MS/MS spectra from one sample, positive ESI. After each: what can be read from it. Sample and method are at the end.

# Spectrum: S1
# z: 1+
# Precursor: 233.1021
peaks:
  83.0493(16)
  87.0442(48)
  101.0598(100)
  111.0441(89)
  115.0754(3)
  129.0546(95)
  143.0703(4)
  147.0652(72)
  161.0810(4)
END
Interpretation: Likely formula C10H16O6 ([M+H]+, ion C10H17O6+). Confidence 0.96. RT 264 s.
Peak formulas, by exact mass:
m/z 147.0652 C6H11O4+ loss of C4H6O2
m/z 111.0441 C6H7O2+
m/z 101.0598 C5H9O2+
m/z 87.0442 C4H7O2+
m/z 83.0493 C5H7O+
Possible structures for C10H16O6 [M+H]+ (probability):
6-(3-carboxypropoxy)-6-oxohexanoic acid, O=C(O)CCCCC(=O)OCCCC(=O)O (0.21)
3-ethyl-2,2-dihydroxy-1,4-dioxecane-5,10-dione, CCC1OC(=O)CCCCC(=O)OC1(O)O (0.04)
2,2-dihydroxy-1,6-dioxacyclododecane-7,12-dione, O=C1CCCCC(=O)OC(O)(O)CCCO1 (0.03)
none of these (0.72)

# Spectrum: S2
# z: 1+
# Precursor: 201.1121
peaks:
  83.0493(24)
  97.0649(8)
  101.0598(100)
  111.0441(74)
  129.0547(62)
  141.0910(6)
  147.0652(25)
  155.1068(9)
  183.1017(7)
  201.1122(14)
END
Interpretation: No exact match. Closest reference: adipic acid, O=C(O)CCCCC(=O)O ([M+H]+ 147.0652), shifted by +54.0470 (+C4H6). Ion C10H17O4+, neutral C10H16O4. The formula is firmer than the structure. RT 270 s.
Peak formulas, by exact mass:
m/z 201.1122 precursor
m/z 183.1017 C10H15O3+ loss of H2O
m/z 155.1068 C9H15O2+ loss of CH2O2
m/z 147.0652 C6H11O4+ loss of C4H6
m/z 111.0441 C6H7O2+ loss of C4H10O2
m/z 101.0598 C5H9O2+
m/z 83.0493 C5H7O+

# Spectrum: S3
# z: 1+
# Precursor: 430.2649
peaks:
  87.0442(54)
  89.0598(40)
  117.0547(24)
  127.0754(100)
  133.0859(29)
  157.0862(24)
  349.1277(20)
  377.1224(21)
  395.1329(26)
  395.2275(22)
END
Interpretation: Likely formula C18H36O10 ([M+NH4]+, ion C18H40NO10+). Confidence 0.96. RT 272 s.
Peak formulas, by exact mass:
m/z 395.2275 C18H35O9+ loss of H2O + NH3
m/z 157.0862 C8H13O3+
m/z 133.0859 C6H13O3+
m/z 127.0754 C7H11O2+
m/z 117.0547 C5H9O3+
m/z 89.0598 C4H9O2+
m/z 87.0442 C4H7O2+

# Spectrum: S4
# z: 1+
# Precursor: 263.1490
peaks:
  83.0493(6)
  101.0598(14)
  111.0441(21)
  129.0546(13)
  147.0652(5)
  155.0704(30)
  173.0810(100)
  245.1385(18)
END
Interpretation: Likely formula C12H22O6 ([M+H]+, ion C12H23O6+). Confidence 0.99. RT 274 s.
Peak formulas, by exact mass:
m/z 245.1385 C12H21O5+ loss of H2O
m/z 173.0810 C8H13O4+ loss of C4H10O2
m/z 147.0652 C6H11O4+
m/z 111.0441 C6H7O2+
m/z 101.0598 C5H9O2+
m/z 83.0493 C5H7O+

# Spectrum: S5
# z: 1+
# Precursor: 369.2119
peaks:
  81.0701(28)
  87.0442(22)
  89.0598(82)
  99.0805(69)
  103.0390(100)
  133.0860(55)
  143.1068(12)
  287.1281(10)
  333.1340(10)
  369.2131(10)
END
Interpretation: Ion formula C16H33O9+; adduct and structure open. Confidence 0.97. RT 279 s.
Peak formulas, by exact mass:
m/z 369.2131 precursor
m/z 143.1068 C8H15O2+
m/z 133.0860 C6H13O3+
m/z 103.0390 C4H7O3+
m/z 99.0805 C6H11O+
m/z 89.0598 C4H9O2+
m/z 87.0442 C4H7O2+
m/z 81.0701 C6H9+

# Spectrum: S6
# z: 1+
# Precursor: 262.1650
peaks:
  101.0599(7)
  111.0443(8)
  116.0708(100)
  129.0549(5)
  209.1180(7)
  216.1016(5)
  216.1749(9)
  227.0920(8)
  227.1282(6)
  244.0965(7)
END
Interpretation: Ion formula C12H24NO5+; adduct and structure open. Confidence 0.96. RT 285 s.
Peak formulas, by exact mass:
m/z 227.1282 C12H19O4+ loss of H2O + NH3
m/z 209.1180 C12H17O3+ loss of 2 H2O + NH3
m/z 111.0443 C6H7O2+
m/z 101.0599 C5H9O2+

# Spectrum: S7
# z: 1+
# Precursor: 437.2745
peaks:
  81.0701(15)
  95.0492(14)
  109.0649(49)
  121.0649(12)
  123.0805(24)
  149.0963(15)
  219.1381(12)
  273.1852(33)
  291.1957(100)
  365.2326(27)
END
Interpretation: Likely formula C21H40O9 ([M+H]+, ion C21H41O9+). Confidence 0.98. RT 287 s.
Peak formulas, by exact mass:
m/z 365.2326 C21H33O5+ loss of H8O4
m/z 291.1957 C18H27O3+
m/z 273.1852 C18H25O2+
m/z 219.1381 C14H19O2+
m/z 149.0963 C10H13O+
m/z 123.0805 C8H11O+
m/z 121.0649 C8H9O+
m/z 109.0649 C7H9O+
m/z 95.0492 C6H7O+
m/z 81.0701 C6H9+

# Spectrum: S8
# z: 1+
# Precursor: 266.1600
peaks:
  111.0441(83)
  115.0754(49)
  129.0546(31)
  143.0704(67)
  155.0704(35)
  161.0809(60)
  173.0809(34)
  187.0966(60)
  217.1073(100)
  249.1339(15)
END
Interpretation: Likely formula C11H20O6 ([M+NH4]+, ion C11H24NO6+). Confidence 1.00. RT 294 s.
Peak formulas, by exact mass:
m/z 249.1339 C11H21O6+ loss of NH3
m/z 217.1073 C10H17O5+ loss of CH7NO
m/z 187.0966 C9H15O4+ loss of C2H9NO2
m/z 173.0809 C8H13O4+ loss of C3H11NO2
m/z 161.0809 C7H13O4+
m/z 155.0704 C8H11O3+
m/z 143.0704 C7H11O3+
m/z 115.0754 C6H11O2+
m/z 111.0441 C6H7O2+
Possible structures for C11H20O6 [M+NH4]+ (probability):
6-O-[2-(2-hydroxyethoxy)ethyl] 1-O-methyl hexanedioate, COC(=O)CCCCC(=O)OCCOCCO (in silico) (0.15)
O=C(O)CCCCCC(=O)OCCOCCO (in silico) (0.03)
none of these (0.82)

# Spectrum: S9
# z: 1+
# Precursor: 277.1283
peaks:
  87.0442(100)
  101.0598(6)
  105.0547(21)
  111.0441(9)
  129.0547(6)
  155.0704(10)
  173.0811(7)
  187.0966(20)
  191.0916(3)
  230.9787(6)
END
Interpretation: Likely formula C12H20O7 ([M+H]+, ion C12H21O7+). Confidence 0.93. RT 305 s.
Peak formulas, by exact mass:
m/z 187.0966 C9H15O4+ loss of C3H6O3
m/z 173.0811 C8H13O4+
m/z 155.0704 C8H11O3+
m/z 111.0441 C6H7O2+
m/z 105.0547 C4H9O3+
m/z 101.0598 C5H9O2+
m/z 87.0442 C4H7O2+
Possible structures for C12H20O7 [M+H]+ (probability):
3R-[3R-(3R-Hydroxybutyryloxy)-butyryloxy)buteric acid, CC(O)CC(=O)OC(C)CC(=O)OC(C)CC(=O)O (0.29)
none of these (0.71)

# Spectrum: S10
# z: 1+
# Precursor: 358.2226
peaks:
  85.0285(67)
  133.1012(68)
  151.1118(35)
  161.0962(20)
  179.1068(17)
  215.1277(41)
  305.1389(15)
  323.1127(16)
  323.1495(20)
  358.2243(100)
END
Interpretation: [M+H]+ of CAR 11:2;O2, C18H31NO6 (rule-based lipid annotation). RT 305 s.
Peak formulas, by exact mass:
m/z 358.2243 precursor
m/z 215.1277 C11H19O4+
m/z 179.1068 C11H15O2+
m/z 161.0962 C11H13O+
m/z 151.1118 C10H15O+
m/z 133.1012 C10H13+
m/z 85.0285 C4H5O2+

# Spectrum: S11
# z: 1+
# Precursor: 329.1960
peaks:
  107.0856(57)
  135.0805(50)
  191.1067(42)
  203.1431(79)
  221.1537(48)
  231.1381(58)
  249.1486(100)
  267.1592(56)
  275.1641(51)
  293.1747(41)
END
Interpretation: Likely formula C17H28O6 ([M+H]+, ion C17H29O6+). Confidence 0.96. RT 310 s.
Peak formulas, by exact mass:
m/z 293.1747 C17H25O4+ loss of 2 H2O
m/z 275.1641 C17H23O3+ loss of 3 H2O
m/z 267.1592 C15H23O4+ loss of C2H6O2
m/z 249.1486 C15H21O3+ loss of C2H8O3
m/z 231.1381 C15H19O2+ loss of C2H10O4
m/z 221.1537 C14H21O2+
m/z 203.1431 C14H19O+
m/z 135.0805 C9H11O+
m/z 107.0856 C8H11+

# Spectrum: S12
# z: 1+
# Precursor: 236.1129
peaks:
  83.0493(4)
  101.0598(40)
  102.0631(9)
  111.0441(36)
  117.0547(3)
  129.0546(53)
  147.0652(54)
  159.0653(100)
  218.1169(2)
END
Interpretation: Likely formula C9H14O6 ([M+NH4]+, ion C9H18NO6+). Confidence 0.97. RT 313 s.
Peak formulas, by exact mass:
m/z 159.0653 C7H11O4+ loss of C2H7NO2
m/z 147.0652 C6H11O4+ loss of C3H7NO2
m/z 111.0441 C6H7O2+
m/z 101.0598 C5H9O2+
Possible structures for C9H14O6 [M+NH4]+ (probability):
triacetin, CC(=O)OCC(COC(C)=O)OC(C)=O (0.23)
1,1-diacetyloxypropan-2-yl acetate, CC(=O)OC(C)C(OC(C)=O)OC(C)=O (0.09)
6-(acetyloxymethoxy)-6-oxohexanoic acid, CC(=O)OCOC(=O)CCCCC(=O)O (0.09)
3,3-diacetyloxypropyl acetate, CC(=O)OCCC(OC(C)=O)OC(C)=O (0.05)
none of these (0.54)

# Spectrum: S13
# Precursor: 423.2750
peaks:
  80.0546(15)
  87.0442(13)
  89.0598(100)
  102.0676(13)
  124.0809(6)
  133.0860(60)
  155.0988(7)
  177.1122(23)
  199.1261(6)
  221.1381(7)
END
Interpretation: No annotation. RT 313 s.

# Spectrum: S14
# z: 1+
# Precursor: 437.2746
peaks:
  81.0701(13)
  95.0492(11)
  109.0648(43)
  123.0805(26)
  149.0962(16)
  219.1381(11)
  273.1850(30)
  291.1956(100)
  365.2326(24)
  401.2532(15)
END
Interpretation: Likely formula C21H40O9 ([M+H]+, ion C21H41O9+). Confidence 0.98. RT 314 s.
Peak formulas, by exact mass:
m/z 401.2532 C21H37O7+ loss of 2 H2O
m/z 365.2326 C21H33O5+ loss of H8O4
m/z 291.1956 C18H27O3+
m/z 273.1850 C18H25O2+
m/z 219.1381 C14H19O2+
m/z 149.0962 C10H13O+
m/z 123.0805 C8H11O+
m/z 109.0648 C7H9O+
m/z 95.0492 C6H7O+
m/z 81.0701 C6H9+

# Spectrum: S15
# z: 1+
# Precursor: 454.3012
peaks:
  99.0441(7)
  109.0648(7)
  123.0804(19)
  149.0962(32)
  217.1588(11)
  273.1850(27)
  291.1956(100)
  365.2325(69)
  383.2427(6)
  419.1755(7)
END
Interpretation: Ion formula C21H44NO9+; adduct and structure open. This ion alone may not settle the call. Confidence 0.90. RT 316 s.
Peak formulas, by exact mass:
m/z 383.2427 C21H35O6+ loss of H9NO3
m/z 365.2325 C21H33O5+ loss of H11NO4
m/z 291.1956 C18H27O3+
m/z 217.1588 C15H21O+
m/z 149.0962 C10H13O+
m/z 123.0804 C8H11O+
m/z 109.0648 C7H9O+
m/z 99.0441 C5H7O2+

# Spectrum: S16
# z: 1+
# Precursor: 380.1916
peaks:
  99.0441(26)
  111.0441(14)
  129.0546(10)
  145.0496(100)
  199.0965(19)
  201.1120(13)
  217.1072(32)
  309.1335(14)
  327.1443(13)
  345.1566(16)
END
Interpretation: Likely formula C16H26O9 ([M+NH4]+, ion C16H30NO9+). Confidence 0.99. RT 324 s.
Peak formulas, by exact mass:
m/z 327.1443 C16H23O7+ loss of 2 H2O + NH3
m/z 309.1335 C16H21O6+ loss of H9NO3
m/z 217.1072 C10H17O5+
m/z 201.1120 C10H17O4+
m/z 199.0965 C10H15O4+
m/z 145.0496 C6H9O4+
m/z 111.0441 C6H7O2+
m/z 99.0441 C5H7O2+

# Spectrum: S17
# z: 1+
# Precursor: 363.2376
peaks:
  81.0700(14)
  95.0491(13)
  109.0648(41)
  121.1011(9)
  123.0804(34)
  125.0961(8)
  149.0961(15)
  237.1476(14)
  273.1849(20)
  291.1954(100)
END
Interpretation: Likely formula C18H34O7 ([M+H]+, ion C18H35O7+). Confidence 0.83. RT 329 s.
Peak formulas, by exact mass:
m/z 291.1954 C18H27O3+ loss of H8O4
m/z 273.1849 C18H25O2+ loss of H10O5
m/z 149.0961 C10H13O+
m/z 125.0961 C8H13O+
m/z 123.0804 C8H11O+
m/z 121.1011 C9H13+
m/z 109.0648 C7H9O+
m/z 95.0491 C6H7O+
m/z 81.0700 C6H9+

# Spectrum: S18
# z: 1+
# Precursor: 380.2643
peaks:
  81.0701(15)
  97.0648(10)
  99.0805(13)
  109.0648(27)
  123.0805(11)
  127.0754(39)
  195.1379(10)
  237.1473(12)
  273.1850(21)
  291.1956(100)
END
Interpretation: Likely formula C18H34O7 ([M+NH4]+, ion C18H38NO7+). Confidence 0.92. RT 330 s.
Peak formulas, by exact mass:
m/z 291.1956 C18H27O3+ loss of H11NO4
m/z 195.1379 C12H19O2+
m/z 127.0754 C7H11O2+
m/z 123.0805 C8H11O+
m/z 109.0648 C7H9O+
m/z 99.0805 C6H11O+
m/z 97.0648 C6H9O+
m/z 81.0701 C6H9+

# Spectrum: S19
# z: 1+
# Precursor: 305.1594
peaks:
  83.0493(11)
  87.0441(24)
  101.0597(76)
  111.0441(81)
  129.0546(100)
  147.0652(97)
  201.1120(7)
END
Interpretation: Likely formula C14H24O7 ([M+H]+, ion C14H25O7+). Confidence 0.98. RT 333 s.
Peak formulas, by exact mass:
m/z 201.1120 C10H17O4+
m/z 147.0652 C6H11O4+
m/z 111.0441 C6H7O2+
m/z 101.0597 C5H9O2+
m/z 87.0441 C4H7O2+
m/z 83.0493 C5H7O+

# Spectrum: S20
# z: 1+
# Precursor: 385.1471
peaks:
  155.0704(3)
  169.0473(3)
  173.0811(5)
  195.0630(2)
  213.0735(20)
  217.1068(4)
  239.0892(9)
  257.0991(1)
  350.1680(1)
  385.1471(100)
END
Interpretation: Likely formula C16H26O9 ([M+Na]+, ion C16H26NaO9+). Confidence 1.00. RT 339 s.
Peak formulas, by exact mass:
m/z 385.1471 precursor
m/z 257.0991 C10H18NaO6+
m/z 239.0892 C10H16NaO5+
m/z 217.1068 C10H17O5+
m/z 213.0735 C8H14NaO5+
m/z 195.0630 C8H12NaO4+
m/z 173.0811 C8H13O4+
m/z 169.0473 C6H10NaO4+
m/z 155.0704 C8H11O3+
Possible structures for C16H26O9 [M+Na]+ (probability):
O=C(O)CCCCC(=O)OCCOC(=O)CCCCC(=O)OCCO (in silico) (0.19)
none of these (0.81)

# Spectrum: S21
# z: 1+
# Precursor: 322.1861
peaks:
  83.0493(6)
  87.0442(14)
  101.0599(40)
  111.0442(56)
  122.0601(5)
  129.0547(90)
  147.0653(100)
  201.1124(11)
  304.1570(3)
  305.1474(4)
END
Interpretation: Likely formula C14H24O7 ([M+NH4]+, ion C14H28NO7+). Confidence 0.98. RT 340 s.
Peak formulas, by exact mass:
m/z 201.1124 C10H17O4+
m/z 147.0653 C6H11O4+
m/z 111.0442 C6H7O2+
m/z 101.0599 C5H9O2+
m/z 87.0442 C4H7O2+
m/z 83.0493 C5H7O+

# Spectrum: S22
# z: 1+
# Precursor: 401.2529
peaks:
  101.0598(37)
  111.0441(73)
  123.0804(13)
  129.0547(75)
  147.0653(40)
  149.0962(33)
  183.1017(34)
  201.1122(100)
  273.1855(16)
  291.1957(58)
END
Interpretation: Ion formula C21H37O7+; adduct and structure open. Confidence 0.91. RT 343 s.
Peak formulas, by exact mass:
m/z 291.1957 C18H27O3+
m/z 273.1855 C18H25O2+
m/z 201.1122 C10H17O4+
m/z 183.1017 C10H15O3+
m/z 149.0962 C10H13O+
m/z 147.0653 C6H11O4+
m/z 123.0804 C8H11O+
m/z 111.0441 C6H7O2+
m/z 101.0598 C5H9O2+

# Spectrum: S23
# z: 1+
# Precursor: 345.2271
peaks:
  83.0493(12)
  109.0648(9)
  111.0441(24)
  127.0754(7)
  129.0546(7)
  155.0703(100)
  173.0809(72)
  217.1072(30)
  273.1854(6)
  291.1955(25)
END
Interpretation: Likely formula C18H32O6 ([M+H]+, ion C18H33O6+). Confidence 0.90. RT 345 s.
Peak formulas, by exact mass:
m/z 291.1955 C18H27O3+ loss of 3 H2O
m/z 273.1854 C18H25O2+ loss of H8O4
m/z 217.1072 C10H17O5+
m/z 173.0809 C8H13O4+
m/z 155.0703 C8H11O3+
m/z 127.0754 C7H11O2+
m/z 111.0441 C6H7O2+
m/z 109.0648 C7H9O+
m/z 83.0493 C5H7O+

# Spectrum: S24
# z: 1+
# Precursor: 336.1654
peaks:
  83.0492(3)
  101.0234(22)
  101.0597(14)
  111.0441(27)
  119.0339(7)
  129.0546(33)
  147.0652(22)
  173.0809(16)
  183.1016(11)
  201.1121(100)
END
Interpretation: Ion formula C14H26NO8+; adduct and structure open. Confidence 1.00. RT 348 s.
Peak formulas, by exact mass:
m/z 201.1121 C10H17O4+
m/z 183.1016 C10H15O3+
m/z 173.0809 C8H13O4+
m/z 147.0652 C6H11O4+
m/z 119.0339 C4H7O4+
m/z 111.0441 C6H7O2+
m/z 101.0597 C5H9O2+
m/z 101.0234 C4H5O3+

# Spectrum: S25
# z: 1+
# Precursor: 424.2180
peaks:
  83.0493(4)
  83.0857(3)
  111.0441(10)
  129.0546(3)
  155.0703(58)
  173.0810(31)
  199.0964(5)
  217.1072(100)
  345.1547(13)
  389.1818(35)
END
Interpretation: Likely formula C18H30O10 ([M+NH4]+, ion C18H34NO10+). Confidence 0.97. RT 351 s.
Peak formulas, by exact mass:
m/z 389.1818 C18H29O9+ loss of H2O + NH3
m/z 345.1547 C16H25O8+ loss of C2H9NO2
m/z 217.1072 C10H17O5+
m/z 199.0964 C10H15O4+
m/z 173.0810 C8H13O4+
m/z 155.0703 C8H11O3+
m/z 111.0441 C6H7O2+
Possible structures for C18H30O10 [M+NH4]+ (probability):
O=C(O)CCCCC(=O)OCCOCCOCCOC(=O)CCCCC(=O)O (0.30)
O=C(CCCCC(=O)OCCOC(=O)CCCCC(=O)OCCO)OCCO (0.05)
O=C(O)CCCCC(=O)OCCOCCOC(=O)CCCCC(=O)OCCO (in silico) (0.03)
none of these (0.62)

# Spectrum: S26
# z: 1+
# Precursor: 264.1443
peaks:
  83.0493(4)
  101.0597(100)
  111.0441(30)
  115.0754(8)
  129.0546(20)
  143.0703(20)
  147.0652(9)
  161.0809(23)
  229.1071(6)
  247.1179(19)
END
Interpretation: Ion formula C11H22NO6+; adduct and structure open. Confidence 1.00. RT 353 s.
Peak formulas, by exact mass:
m/z 247.1179 C11H19O6+ loss of NH3
m/z 229.1071 C11H17O5+ loss of H2O + NH3
m/z 161.0809 C7H13O4+
m/z 147.0652 C6H11O4+
m/z 143.0703 C7H11O3+
m/z 115.0754 C6H11O2+
m/z 111.0441 C6H7O2+
m/z 101.0597 C5H9O2+

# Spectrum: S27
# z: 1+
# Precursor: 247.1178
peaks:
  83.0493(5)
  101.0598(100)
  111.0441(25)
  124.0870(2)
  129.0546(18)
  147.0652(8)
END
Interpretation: Best ion formula, uncertain: C11H19O6+. Confidence 0.67. RT 357 s.
Peak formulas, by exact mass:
m/z 147.0652 C6H11O4+
m/z 111.0441 C6H7O2+
m/z 101.0598 C5H9O2+
m/z 83.0493 C5H7O+

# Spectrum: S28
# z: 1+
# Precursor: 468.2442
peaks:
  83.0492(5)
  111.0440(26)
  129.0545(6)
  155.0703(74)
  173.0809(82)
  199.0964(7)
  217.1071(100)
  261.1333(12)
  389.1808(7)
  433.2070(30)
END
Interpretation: Likely formula C20H34O11 ([M+NH4]+, ion C20H38NO11+). Confidence 0.97. RT 360 s.
Peak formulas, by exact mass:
m/z 433.2070 C20H33O10+ loss of H2O + NH3
m/z 389.1808 C18H29O9+ loss of C2H9NO2
m/z 261.1333 C12H21O6+
m/z 217.1071 C10H17O5+
m/z 199.0964 C10H15O4+
m/z 173.0809 C8H13O4+
m/z 155.0703 C8H11O3+
m/z 111.0440 C6H7O2+
m/z 83.0492 C5H7O+
Possible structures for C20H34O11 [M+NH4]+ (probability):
O=C(O)CCCCC(=O)OCCOCCOCCOCCOC(=O)CCCCC(=O)O (0.07)
O=C(CCCCC(=O)OCCOCCOC(=O)CCCCC(=O)OCCO)OCCO (in silico) (0.05)
none of these (0.88)

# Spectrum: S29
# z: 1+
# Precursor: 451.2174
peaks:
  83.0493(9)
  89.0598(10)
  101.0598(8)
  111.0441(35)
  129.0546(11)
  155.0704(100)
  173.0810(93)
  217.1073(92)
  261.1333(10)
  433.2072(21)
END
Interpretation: Ion formula C20H35O11+; adduct and structure open. Class: Carboxylic acids and derivatives. Confidence 1.00. RT 361 s.
Peak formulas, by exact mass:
m/z 433.2072 C20H33O10+ loss of H2O
m/z 261.1333 C12H21O6+
m/z 217.1073 C10H17O5+
m/z 173.0810 C8H13O4+
m/z 155.0704 C8H11O3+
m/z 111.0441 C6H7O2+
m/z 101.0598 C5H9O2+
m/z 89.0598 C4H9O2+
m/z 83.0493 C5H7O+

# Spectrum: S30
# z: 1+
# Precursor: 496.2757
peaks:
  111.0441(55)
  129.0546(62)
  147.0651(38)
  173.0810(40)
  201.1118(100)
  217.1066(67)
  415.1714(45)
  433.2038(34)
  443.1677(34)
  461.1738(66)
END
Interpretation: Ion formula C22H42NO11+; adduct and structure open. Class: Carboxylic acids and derivatives. Confidence 0.97. RT 364 s.
Peak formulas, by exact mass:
m/z 217.1066 C10H17O5+
m/z 201.1118 C10H17O4+
m/z 173.0810 C8H13O4+
m/z 147.0651 C6H11O4+
m/z 111.0441 C6H7O2+

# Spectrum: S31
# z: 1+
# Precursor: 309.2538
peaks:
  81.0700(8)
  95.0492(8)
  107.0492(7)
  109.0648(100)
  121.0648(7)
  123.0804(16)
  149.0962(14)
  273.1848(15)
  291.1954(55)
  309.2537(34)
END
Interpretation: Ion formula C18H33N2O2+; adduct and structure open. This ion alone may not settle the call. Confidence 0.91. RT 369 s.
Peak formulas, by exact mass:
m/z 309.2537 precursor
m/z 149.0962 C10H13O+
m/z 123.0804 C8H11O+
m/z 121.0648 C8H9O+
m/z 109.0648 C7H9O+
m/z 107.0492 C7H7O+
m/z 95.0492 C6H7O+
m/z 81.0700 C6H9+

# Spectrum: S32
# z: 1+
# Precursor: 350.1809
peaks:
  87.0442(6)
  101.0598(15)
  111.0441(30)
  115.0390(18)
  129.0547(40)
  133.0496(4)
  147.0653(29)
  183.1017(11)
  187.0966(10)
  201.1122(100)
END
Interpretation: Likely formula C15H24O8 ([M+NH4]+, ion C15H28NO8+). Confidence 0.99. RT 369 s.
Peak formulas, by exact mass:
m/z 201.1122 C10H17O4+
m/z 187.0966 C9H15O4+
m/z 183.1017 C10H15O3+
m/z 147.0653 C6H11O4+
m/z 133.0496 C5H9O4+
m/z 115.0390 C5H7O3+
m/z 111.0441 C6H7O2+
m/z 101.0598 C5H9O2+
m/z 87.0442 C4H7O2+

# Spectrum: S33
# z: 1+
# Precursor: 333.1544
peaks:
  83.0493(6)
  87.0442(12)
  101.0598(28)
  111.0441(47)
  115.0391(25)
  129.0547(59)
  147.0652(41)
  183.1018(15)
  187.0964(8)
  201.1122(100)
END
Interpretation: Likely formula C15H24O8 ([M+H]+, ion C15H25O8+). Confidence 0.90. RT 370 s.
Peak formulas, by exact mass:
m/z 201.1122 C10H17O4+
m/z 187.0964 C9H15O4+
m/z 183.1018 C10H15O3+
m/z 147.0652 C6H11O4+
m/z 115.0391 C5H7O3+
m/z 111.0441 C6H7O2+
m/z 101.0598 C5H9O2+
m/z 87.0442 C4H7O2+
m/z 83.0493 C5H7O+

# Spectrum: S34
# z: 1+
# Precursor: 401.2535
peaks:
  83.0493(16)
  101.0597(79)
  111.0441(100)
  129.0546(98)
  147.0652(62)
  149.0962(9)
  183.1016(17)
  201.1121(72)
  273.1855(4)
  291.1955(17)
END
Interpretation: Ion formula C21H37O7+; adduct and structure open. Confidence 0.91. RT 373 s.
Peak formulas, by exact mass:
m/z 291.1955 C18H27O3+
m/z 201.1121 C10H17O4+
m/z 183.1016 C10H15O3+
m/z 149.0962 C10H13O+
m/z 147.0652 C6H11O4+
m/z 111.0441 C6H7O2+
m/z 101.0597 C5H9O2+
m/z 83.0493 C5H7O+

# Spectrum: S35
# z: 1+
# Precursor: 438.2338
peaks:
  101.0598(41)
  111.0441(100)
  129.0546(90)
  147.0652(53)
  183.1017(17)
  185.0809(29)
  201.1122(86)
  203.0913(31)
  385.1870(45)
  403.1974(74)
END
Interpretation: Likely formula C19H32O10 ([M+NH4]+, ion C19H36NO10+). Confidence 1.00. RT 374 s.
Peak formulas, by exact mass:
m/z 403.1974 C19H31O9+ loss of H2O + NH3
m/z 385.1870 C19H29O8+ loss of 2 H2O + NH3
m/z 203.0913 C9H15O5+
m/z 201.1122 C10H17O4+
m/z 185.0809 C9H13O4+
m/z 183.1017 C10H15O3+
m/z 147.0652 C6H11O4+
m/z 111.0441 C6H7O2+
m/z 101.0598 C5H9O2+

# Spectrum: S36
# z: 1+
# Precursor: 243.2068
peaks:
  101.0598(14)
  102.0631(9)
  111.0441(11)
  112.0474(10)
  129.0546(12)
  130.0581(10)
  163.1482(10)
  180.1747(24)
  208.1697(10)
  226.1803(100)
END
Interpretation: Likely formula C13H26N2O2 ([M+H]+, ion C13H27N2O2+). Class: Fatty Acyls. Confidence 0.85. RT 375 s.
Peak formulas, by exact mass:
m/z 226.1803 C13H24NO2+ loss of NH3
m/z 208.1697 C13H22NO+ loss of H2O + NH3
m/z 180.1747 C12H22N+ loss of CH5NO2
m/z 163.1482 C12H19+ loss of CH8N2O2
m/z 111.0441 C6H7O2+
m/z 101.0598 C5H9O2+
Possible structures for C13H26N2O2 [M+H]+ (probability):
tridecanediamide, NC(=O)CCCCCCCCCCCC(N)=O (0.39)
none of these (0.61)

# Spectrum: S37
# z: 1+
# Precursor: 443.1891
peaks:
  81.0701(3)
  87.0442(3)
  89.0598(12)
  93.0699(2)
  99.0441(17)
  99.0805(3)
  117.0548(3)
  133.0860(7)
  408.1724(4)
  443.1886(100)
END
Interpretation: Likely formula C19H32O10 ([M+Na]+, ion C19H32NaO10+). This ion alone may not settle the call. Confidence 0.93. RT 375 s.
Peak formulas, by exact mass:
m/z 443.1886 precursor
m/z 133.0860 C6H13O3+
m/z 117.0548 C5H9O3+
m/z 99.0805 C6H11O+
m/z 99.0441 C5H7O2+
m/z 93.0699 C7H9+
m/z 89.0598 C4H9O2+
m/z 87.0442 C4H7O2+
m/z 81.0701 C6H9+

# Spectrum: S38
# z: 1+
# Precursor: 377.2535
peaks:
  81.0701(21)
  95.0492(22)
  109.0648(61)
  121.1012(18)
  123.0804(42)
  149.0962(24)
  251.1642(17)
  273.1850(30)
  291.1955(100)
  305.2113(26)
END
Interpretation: Likely formula C19H36O7 ([M+H]+, ion C19H37O7+). Confidence 0.99. RT 378 s.
Peak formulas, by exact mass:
m/z 305.2113 C19H29O3+ loss of H8O4
m/z 291.1955 C18H27O3+ loss of CH10O4
m/z 273.1850 C18H25O2+
m/z 149.0962 C10H13O+
m/z 123.0804 C8H11O+
m/z 121.1012 C9H13+
m/z 109.0648 C7H9O+
m/z 95.0492 C6H7O+
m/z 81.0701 C6H9+

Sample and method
Source given for the study: environmental samples
MS platform: Q Exactive
Study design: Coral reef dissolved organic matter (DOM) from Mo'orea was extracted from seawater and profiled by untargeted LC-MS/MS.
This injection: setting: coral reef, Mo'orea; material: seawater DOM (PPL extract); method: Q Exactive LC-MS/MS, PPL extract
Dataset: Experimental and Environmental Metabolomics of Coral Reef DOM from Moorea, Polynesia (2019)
